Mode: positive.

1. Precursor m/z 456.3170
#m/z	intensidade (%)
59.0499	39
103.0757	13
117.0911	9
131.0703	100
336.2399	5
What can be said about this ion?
Peaks explained: 131.0703 C6H11O3+, 117.0911 C6H13O2+, 103.0757 C5H11O2+, 59.0499 C3H7O+. Likely formula C21H42O9 ([M+NH4]+, ion C21H46NO9+). Class: Organooxygen compounds. Confidence 0.99. RT = 376 s.
Ranked candidates for C21H42O9 [M+NH4]+: CC(O)COC(C)COC(C)COC(C)COC(C)COC(C)COC(C)C(=O)O (in silico) 0.15; CC(O)COC(C)COC(C)COC(C)COC(C)COC(C)COCCC(=O)O 0.05; something else 0.80

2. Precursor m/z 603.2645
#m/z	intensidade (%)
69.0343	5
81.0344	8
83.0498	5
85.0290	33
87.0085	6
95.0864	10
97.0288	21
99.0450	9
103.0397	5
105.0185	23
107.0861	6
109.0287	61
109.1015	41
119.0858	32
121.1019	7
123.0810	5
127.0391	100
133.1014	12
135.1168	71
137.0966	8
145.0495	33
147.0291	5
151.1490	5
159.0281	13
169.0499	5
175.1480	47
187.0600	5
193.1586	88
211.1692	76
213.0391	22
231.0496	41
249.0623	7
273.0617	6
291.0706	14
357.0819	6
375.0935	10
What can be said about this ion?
Peaks explained: 211.1692 C13H23O2+, 193.1586 C13H21O+, 135.1168 C10H15+, 127.0391 C6H7O3+. Composition C28H43O14+; not identified further. Confidence 0.95. RT = 333 s

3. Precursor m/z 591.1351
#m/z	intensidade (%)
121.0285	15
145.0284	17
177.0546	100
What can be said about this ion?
Fragment formulas: 177.0546 C10H9O3+, 145.0284 C9H5O2+. Best ion formula, uncertain: C27H27O15+. Confidence 0.65. RT = 356 s

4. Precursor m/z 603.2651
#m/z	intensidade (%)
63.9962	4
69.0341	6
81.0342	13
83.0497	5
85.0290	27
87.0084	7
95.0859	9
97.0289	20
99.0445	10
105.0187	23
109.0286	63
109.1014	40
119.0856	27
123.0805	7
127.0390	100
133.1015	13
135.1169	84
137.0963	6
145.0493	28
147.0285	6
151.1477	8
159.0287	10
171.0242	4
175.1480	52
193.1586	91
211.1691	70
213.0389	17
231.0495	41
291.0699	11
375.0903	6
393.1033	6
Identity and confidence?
Composition C28H43O14+; not identified further. Confidence 0.95. RT = 334 s

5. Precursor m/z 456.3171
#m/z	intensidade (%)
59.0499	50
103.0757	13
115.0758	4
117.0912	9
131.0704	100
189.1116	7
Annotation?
Assigned ions: 131.0704 C6H11O3+, 103.0757 C5H11O2+, 59.0499 C3H7O+. Likely formula C21H42O9 ([M+NH4]+, ion C21H46NO9+). Class: Organooxygen compounds. Confidence 0.99. RT = 379 s.
Ranked candidates for C21H42O9 [M+NH4]+: CC(O)COC(C)COC(C)COC(C)COC(C)COC(C)COC(C)C(=O)O (in silico) 0.15; CC(O)COC(C)COC(C)COC(C)COC(C)COC(C)COCCC(=O)O 0.05; something else 0.80

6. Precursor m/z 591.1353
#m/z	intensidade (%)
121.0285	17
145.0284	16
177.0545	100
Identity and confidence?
Assigned ions: 177.0545 C10H9O3+, 145.0284 C9H5O2+, 121.0285 C7H5O2+. Best ion formula, uncertain: C27H27O15+. Confidence 0.65. RT = 355 s

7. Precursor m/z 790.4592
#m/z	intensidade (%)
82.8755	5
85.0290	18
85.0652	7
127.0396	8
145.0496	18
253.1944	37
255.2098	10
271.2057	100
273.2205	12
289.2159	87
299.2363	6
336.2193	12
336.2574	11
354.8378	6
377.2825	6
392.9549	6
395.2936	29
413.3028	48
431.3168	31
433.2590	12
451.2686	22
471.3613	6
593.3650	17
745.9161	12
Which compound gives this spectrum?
Peaks explained: 289.2159 C19H29O2+, 271.2057 C19H27O+. Likely formula C39H64O15 ([M+NH4]+, ion C39H68NO15+). Class: Steroids and steroid derivatives. Confidence 0.99. RT = 347 s

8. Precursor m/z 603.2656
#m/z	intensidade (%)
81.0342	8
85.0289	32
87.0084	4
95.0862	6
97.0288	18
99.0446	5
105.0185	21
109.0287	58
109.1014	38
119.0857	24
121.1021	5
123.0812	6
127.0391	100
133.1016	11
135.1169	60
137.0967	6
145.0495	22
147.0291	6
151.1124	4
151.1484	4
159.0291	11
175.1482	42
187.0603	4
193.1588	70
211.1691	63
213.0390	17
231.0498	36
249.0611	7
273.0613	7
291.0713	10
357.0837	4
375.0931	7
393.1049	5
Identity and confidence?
Assigned ions: 211.1691 C13H23O2+, 193.1588 C13H21O+, 127.0391 C6H7O3+. Composition C28H43O14+; not identified further. Confidence 0.95. RT = 332 s

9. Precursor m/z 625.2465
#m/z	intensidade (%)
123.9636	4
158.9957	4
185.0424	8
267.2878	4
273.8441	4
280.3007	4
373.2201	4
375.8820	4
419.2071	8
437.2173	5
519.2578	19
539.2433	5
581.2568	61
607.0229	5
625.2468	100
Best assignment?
Fragment formulas: 581.2568 C27H42NaO12+, 519.2578 C26H40NaO9+, 419.2071 C23H31O7+. Likely formula C28H42O14 ([M+Na]+, ion C28H42NaO14+). Confidence 0.96. RT = 333 s

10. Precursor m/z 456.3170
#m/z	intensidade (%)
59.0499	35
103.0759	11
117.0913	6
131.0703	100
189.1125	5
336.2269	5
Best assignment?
Fragments: 131.0703 C6H11O3+, 117.0913 C6H13O2+, 103.0759 C5H11O2+, 59.0499 C3H7O+. Likely formula C21H42O9 ([M+NH4]+, ion C21H46NO9+). Class: Organooxygen compounds. Confidence 0.99. RT = 376 s.
Ranked candidates for C21H42O9 [M+NH4]+: CC(O)COC(C)COC(C)COC(C)COC(C)COC(C)COC(C)C(=O)O (in silico) 0.15; CC(O)COC(C)COC(C)COC(C)COC(C)COC(C)COCCC(=O)O 0.05; something else 0.80

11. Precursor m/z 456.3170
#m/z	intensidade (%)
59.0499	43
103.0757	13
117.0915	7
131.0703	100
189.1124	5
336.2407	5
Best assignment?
Fragments: 131.0703 C6H11O3+, 117.0915 C6H13O2+, 103.0757 C5H11O2+, 59.0499 C3H7O+. Likely formula C21H42O9 ([M+NH4]+, ion C21H46NO9+). Class: Organooxygen compounds. Confidence 0.99. RT = 377 s.
Ranked candidates for C21H42O9 [M+NH4]+: CC(O)COC(C)COC(C)COC(C)COC(C)COC(C)COC(C)C(=O)O (in silico) 0.15; CC(O)COC(C)COC(C)COC(C)COC(C)COC(C)COCCC(=O)O 0.05; something else 0.80

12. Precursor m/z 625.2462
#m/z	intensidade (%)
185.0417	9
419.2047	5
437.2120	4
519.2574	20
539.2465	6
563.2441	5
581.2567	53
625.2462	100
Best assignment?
Assigned ions: 581.2567 C27H42NaO12+, 519.2574 C26H40NaO9+. Likely formula C28H42O14 ([M+Na]+, ion C28H42NaO14+). Confidence 0.98. RT = 333 s

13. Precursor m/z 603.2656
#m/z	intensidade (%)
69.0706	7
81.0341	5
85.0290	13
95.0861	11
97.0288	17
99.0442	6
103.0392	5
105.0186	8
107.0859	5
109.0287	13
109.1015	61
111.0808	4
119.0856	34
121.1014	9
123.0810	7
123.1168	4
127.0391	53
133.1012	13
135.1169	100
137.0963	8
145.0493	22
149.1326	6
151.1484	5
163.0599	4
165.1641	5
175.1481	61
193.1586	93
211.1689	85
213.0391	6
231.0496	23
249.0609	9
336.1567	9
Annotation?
Peaks explained: 211.1689 C13H23O2+, 193.1586 C13H21O+, 135.1169 C10H15+. Composition C28H43O14+; not identified further. Confidence 0.95. RT = 335 s

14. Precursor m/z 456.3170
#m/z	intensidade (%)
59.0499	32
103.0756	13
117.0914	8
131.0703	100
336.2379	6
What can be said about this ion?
Fragment formulas: 131.0703 C6H11O3+, 103.0756 C5H11O2+, 59.0499 C3H7O+. Likely formula C21H42O9 ([M+NH4]+, ion C21H46NO9+). Class: Organooxygen compounds. Confidence 0.99. RT = 375 s.
Ranked candidates for C21H42O9 [M+NH4]+: CC(O)COC(C)COC(C)COC(C)COC(C)COC(C)COC(C)C(=O)O (in silico) 0.15; CC(O)COC(C)COC(C)COC(C)COC(C)COC(C)COCCC(=O)O 0.05; something else 0.80

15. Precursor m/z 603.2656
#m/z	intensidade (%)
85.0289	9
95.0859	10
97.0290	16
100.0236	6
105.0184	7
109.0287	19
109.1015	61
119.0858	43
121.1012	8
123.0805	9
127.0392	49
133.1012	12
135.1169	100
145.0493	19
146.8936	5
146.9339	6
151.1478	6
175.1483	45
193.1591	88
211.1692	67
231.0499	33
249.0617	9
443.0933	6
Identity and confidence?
Main product ions: 211.1692 C13H23O2+, 193.1591 C13H21O+, 135.1169 C10H15+. Composition C28H43O14+; not identified further. Confidence 0.95. RT = 336 s

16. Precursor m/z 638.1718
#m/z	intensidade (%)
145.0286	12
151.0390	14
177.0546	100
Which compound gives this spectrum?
Peaks explained: 177.0546 C10H9O3+, 151.0390 C8H7O3+, 145.0286 C9H5O2+. Best formula C28H28O16 as [M+NH4]+; not identified further. RT = 359 s

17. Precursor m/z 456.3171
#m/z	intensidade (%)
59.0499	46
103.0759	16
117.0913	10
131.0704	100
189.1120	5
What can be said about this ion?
Main product ions: 131.0704 C6H11O3+, 103.0759 C5H11O2+, 59.0499 C3H7O+. Likely formula C21H42O9 ([M+NH4]+, ion C21H46NO9+). Class: Organooxygen compounds. Confidence 0.99. RT = 380 s.
Ranked candidates for C21H42O9 [M+NH4]+: CC(O)COC(C)COC(C)COC(C)COC(C)COC(C)COC(C)C(=O)O (in silico) 0.15; CC(O)COC(C)COC(C)COC(C)COC(C)COC(C)COCCC(=O)O 0.05; something else 0.80

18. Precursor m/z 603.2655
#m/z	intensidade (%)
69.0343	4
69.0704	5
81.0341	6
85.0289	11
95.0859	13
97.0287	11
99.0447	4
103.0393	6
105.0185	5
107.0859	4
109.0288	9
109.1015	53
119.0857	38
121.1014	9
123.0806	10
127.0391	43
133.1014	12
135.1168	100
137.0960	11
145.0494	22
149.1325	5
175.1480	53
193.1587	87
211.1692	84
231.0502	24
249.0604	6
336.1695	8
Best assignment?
Fragments: 211.1692 C13H23O2+, 193.1587 C13H21O+, 135.1168 C10H15+, 109.1015 C8H13+. Composition C28H43O14+; not identified further. Confidence 0.95. RT = 336 s

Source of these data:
Organism: Neoregelia carolinae
Acquired on: Orbitrap Fusion
Material: leaf
Setting: botanical garden, adult live plants
Data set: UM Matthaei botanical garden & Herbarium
